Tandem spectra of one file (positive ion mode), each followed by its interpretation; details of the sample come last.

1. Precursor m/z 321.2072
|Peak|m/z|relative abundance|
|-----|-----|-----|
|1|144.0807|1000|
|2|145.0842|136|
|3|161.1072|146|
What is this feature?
Ion formula C20H25N4+; adduct and structure open. Observed at 1.4 min.
Structure candidates for C10H12N2 [2M+H]+, most likely first: Tryptamine, NCCc1c[nH]c2ccccc12 0.30; other 0.70

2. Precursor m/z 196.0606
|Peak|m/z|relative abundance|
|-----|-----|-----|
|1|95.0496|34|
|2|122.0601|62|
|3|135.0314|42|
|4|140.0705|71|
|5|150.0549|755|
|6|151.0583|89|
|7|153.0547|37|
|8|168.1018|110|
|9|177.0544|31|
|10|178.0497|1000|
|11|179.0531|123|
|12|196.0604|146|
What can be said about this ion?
Fragments: 178.0497 C9H8NO3+, 150.0549 C8H8NO2+, 140.0705 C7H10NO2+, 122.0601 C7H8NO+. Ion formula C9H10NO4+; adduct and structure open. Observed at 1.4 min.

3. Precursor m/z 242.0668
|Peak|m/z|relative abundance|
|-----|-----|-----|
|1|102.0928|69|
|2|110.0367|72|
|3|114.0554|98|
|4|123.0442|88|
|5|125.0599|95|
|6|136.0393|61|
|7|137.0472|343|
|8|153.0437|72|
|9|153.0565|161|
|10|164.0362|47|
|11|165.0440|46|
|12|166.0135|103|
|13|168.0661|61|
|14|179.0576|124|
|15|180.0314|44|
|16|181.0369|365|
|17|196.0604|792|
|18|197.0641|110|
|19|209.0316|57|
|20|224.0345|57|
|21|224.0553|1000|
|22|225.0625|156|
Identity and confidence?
C10H12NO6+; most likely C10H11NO6 as [M+H]+. No structure assigned. Observed at 1.5 min.
Structure candidates for C10H11NO6 [M+H]+, most likely first: 2,4-Dihydroxy-7,8-dimethoxy-2H-1,4-benzoxazin-3(4H)-one, COc1ccc2c(c1OC)OC(O)C(=O)N2O 0.15; 2,4-Dihydroxy-6,7-dimethoxy-2H-1,4-benzoxazin-3(4H)-one, COc1cc2c(cc1OC)N(O)C(=O)C(O)O2 0.08; COc1cc(CC(=O)O)c([N+](=O)[O-])cc1OC 0.04; other 0.73

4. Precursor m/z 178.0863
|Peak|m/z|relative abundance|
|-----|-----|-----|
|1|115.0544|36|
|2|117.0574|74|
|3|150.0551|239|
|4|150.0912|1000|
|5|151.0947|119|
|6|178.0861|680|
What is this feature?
C10H12NO2+; most likely C10H11NO2 as [M+H]+. No structure assigned. Observed at 1.5 min.

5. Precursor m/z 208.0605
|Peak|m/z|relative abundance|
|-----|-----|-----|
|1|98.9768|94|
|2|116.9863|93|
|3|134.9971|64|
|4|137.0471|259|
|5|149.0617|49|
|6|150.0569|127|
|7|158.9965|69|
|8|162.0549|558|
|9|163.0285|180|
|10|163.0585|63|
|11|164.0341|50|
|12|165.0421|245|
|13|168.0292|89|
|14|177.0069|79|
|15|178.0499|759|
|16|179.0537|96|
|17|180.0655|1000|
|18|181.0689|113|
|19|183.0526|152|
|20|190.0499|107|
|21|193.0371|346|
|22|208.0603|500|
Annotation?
Ion formula C10H10NO4+; adduct and structure open. Observed at 1.5 min.

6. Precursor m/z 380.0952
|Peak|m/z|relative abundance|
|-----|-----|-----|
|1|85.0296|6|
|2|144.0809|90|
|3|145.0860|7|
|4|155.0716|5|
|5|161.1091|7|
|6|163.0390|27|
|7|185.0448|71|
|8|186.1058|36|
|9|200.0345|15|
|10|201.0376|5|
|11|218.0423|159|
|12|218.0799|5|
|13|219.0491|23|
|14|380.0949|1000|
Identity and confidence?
Assigned ions: 218.0423 C9H9NNaO4+, 185.0448 C8H9O5+, 144.0809 C10H10N+. C15H19NNaO9+; most likely C15H19NO9 as [M+Na]+. No structure assigned. Observed at 1.5 min.
Structure candidates for C15H19NO9 [M+Na]+, most likely first: cyclo-dopa 5-O-glucoside, O=C(O)C1Cc2cc(OC3OC(CO)C(O)C(O)C3O)c(O)cc2N1 0.13; O=C(C=Cc1ccc(O)c(O)c1)NOC1OC(CO)C(O)C(O)C1O (in silico) 0.05; other 0.82

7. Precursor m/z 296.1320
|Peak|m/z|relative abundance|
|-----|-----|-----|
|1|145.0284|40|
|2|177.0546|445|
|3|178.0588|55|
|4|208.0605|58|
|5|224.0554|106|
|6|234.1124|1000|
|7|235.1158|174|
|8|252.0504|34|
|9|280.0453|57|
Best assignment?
C15H22NO3S+; most likely C15H22NO3S as [M]+. No structure assigned. Observed at 1.5 min.
Structure candidates for C15H22NO3S [M]+, most likely first: COc1cc(C=CC(=O)NCCC[S+](C)C)ccc1O (in silico) 0.23; other 0.77

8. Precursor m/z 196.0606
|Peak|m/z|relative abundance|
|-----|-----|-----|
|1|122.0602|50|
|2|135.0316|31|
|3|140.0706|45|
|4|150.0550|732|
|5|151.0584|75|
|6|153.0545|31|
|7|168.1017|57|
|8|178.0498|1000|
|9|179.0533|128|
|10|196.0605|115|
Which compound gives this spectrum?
Ion formula C9H10NO4+; adduct and structure open. Observed at 1.5 min.

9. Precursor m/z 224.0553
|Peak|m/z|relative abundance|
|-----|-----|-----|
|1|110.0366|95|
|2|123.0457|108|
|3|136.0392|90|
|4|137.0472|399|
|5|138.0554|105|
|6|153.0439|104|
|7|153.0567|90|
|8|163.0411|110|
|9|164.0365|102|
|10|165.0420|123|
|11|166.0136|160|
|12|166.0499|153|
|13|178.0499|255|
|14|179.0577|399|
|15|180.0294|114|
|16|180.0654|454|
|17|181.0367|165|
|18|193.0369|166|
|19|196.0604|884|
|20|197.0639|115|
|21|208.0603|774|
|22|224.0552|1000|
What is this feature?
Tentative composition C10H10NO5+. Observed at 1.5 min.

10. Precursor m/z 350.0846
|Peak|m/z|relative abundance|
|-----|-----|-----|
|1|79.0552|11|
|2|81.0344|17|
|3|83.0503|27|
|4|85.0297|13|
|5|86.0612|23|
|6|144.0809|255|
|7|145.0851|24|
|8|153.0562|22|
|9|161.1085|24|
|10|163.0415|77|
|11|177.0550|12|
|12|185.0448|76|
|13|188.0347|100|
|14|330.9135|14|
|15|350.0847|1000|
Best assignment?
C14H17NNaO8+; most likely C14H17NO8 as [M+Na]+. No structure assigned. This ion alone may not settle the call. Observed at 1.6 min.

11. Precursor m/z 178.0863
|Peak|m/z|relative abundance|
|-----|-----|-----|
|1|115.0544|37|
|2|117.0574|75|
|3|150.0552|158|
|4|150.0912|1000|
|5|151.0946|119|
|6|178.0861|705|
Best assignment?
C10H12NO2+; most likely C10H11NO2 as [M+H]+. No structure assigned. Observed at 1.6 min.

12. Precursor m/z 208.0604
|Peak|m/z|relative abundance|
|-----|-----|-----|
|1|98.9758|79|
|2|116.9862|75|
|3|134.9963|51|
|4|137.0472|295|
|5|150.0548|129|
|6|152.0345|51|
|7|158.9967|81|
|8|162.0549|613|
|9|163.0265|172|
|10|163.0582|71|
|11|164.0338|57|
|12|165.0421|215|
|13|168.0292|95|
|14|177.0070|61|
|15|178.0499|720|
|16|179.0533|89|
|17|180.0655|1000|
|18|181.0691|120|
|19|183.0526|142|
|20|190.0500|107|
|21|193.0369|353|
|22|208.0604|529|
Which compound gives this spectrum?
Assigned ions: 180.0655 C9H10NO3+, 178.0499 C9H8NO3+, 162.0549 C9H8NO2+, 150.0548 C8H8NO2+. Ion formula C10H10NO4+; adduct and structure open. Observed at 1.6 min.

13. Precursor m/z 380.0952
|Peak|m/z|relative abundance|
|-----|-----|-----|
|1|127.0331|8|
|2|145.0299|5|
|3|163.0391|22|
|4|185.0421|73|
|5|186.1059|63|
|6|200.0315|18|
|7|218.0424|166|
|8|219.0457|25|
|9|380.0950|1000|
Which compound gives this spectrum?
Fragments: 218.0424 C9H9NNaO4+, 200.0315 C9H7NNaO3+, 185.0421 C6H10NaO5+, 163.0391 C9H7O3+. C15H19NNaO9+; most likely C15H19NO9 as [M+Na]+. No structure assigned. Observed at 1.6 min.
Structure candidates for C15H19NO9 [M+Na]+, most likely first: cyclo-dopa 5-O-glucoside, O=C(O)C1Cc2cc(OC3OC(CO)C(O)C(O)C3O)c(O)cc2N1 0.13; O=C(C=Cc1ccc(O)c(O)c1)NOC1OC(CO)C(O)C(O)C1O (in silico) 0.05; other 0.82

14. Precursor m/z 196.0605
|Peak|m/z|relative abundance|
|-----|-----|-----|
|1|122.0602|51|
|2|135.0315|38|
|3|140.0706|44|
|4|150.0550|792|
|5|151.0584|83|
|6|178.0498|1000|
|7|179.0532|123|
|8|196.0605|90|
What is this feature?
Ion formula C9H10NO4+; adduct and structure open. Observed at 1.6 min.

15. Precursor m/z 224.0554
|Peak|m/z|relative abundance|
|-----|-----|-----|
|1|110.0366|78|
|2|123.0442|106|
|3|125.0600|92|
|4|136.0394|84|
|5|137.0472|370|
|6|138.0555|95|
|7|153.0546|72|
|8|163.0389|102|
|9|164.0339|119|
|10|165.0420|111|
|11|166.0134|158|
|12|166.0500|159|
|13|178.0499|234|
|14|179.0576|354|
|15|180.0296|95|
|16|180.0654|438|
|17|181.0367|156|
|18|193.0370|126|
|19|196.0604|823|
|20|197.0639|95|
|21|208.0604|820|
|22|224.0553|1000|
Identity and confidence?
Fragments: 196.0604 C9H10NO4+, 180.0654 C9H10NO3+, 178.0499 C9H8NO3+, 166.0500 C8H8NO3+, 166.0134 C7H4NO4+, 164.0339 C8H6NO3+. Ion formula C10H10NO5+; adduct and structure open. Observed at 1.6 min.

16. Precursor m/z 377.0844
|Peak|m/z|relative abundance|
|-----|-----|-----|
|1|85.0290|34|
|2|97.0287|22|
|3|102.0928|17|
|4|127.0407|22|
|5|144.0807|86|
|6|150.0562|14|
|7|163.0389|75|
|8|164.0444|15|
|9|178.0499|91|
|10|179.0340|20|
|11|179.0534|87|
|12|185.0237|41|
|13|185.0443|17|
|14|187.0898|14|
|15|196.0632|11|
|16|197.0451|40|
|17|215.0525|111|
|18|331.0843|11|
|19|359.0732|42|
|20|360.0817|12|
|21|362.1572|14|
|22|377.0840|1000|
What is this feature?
Chlorogenic Acid, O=C(C=Cc1ccc(O)c(O)c1)OC1CC(O)(C(=O)O)CC(O)C1O or a close isomer (C16H18O9, [M+Na]+). Observed at 1.6 min.
Structure candidates for C16H18O9 [M+Na]+, most likely first: Chlorogenic Acid, O=C(C=Cc1ccc(O)c(O)c1)OC1CC(O)(C(=O)O)CC(O)C1O 0.27; Cryptochlorogenic acid, O=C(C=Cc1ccc(O)c(O)c1)OC1C(O)CC(O)(C(=O)O)CC1O 0.21; 1-Caffeoylquinic acid, O=C(C=Cc1ccc(O)c(O)c1)OC1(C(=O)O)CC(O)C(O)C(O)C1 0.06; other 0.46

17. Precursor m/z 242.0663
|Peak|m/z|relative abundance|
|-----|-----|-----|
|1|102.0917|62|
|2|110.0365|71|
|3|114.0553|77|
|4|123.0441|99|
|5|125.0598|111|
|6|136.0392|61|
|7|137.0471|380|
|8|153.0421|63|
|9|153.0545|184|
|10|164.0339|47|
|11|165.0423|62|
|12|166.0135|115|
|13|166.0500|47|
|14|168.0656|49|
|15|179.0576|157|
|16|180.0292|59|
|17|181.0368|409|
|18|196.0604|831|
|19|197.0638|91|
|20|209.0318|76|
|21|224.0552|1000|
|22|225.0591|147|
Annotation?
Ion formula C10H12NO6+; adduct and structure open. Observed at 1.6 min.

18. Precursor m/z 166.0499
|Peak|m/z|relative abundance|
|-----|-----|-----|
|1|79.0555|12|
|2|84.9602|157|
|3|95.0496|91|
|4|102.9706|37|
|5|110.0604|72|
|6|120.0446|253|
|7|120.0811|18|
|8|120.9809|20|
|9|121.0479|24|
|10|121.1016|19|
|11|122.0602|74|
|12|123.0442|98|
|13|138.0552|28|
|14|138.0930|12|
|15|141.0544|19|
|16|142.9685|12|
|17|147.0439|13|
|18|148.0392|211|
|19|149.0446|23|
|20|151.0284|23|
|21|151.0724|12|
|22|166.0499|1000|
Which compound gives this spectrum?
Ion formula C8H8NO3+; adduct and structure open. May be an in-source fragment. Observed at 1.6 min.

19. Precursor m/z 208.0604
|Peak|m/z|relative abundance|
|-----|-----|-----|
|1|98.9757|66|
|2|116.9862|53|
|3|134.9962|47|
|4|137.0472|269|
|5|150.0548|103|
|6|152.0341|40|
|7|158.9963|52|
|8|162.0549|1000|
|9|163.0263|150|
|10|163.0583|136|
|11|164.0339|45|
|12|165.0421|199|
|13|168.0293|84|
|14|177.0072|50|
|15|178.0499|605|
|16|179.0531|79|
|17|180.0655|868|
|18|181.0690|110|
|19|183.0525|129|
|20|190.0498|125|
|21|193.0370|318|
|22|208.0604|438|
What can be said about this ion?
Ion formula C10H10NO4+; adduct and structure open. Observed at 1.7 min.

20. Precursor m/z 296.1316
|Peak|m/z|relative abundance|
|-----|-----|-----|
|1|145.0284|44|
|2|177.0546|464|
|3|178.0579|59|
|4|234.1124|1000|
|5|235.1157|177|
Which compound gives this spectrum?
Fragments: 234.1124 C13H16NO3+, 177.0546 C10H9O3+, 145.0284 C9H5O2+. C15H22NO3S+; most likely C15H22NO3S as [M]+. No structure assigned. Observed at 1.7 min.
Structure candidates for C15H22NO3S [M]+, most likely first: COc1cc(C=CC(=O)NCCC[S+](C)C)ccc1O (in silico) 0.23; other 0.77

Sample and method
Organism: Zea mays
Instrument: Q-Exactive
Method: Q-Exactive LC-MS/MS
Health: infected
Title: 3D-Maize I
Keywords: Maize, Metabolomics, LC-MS/MS
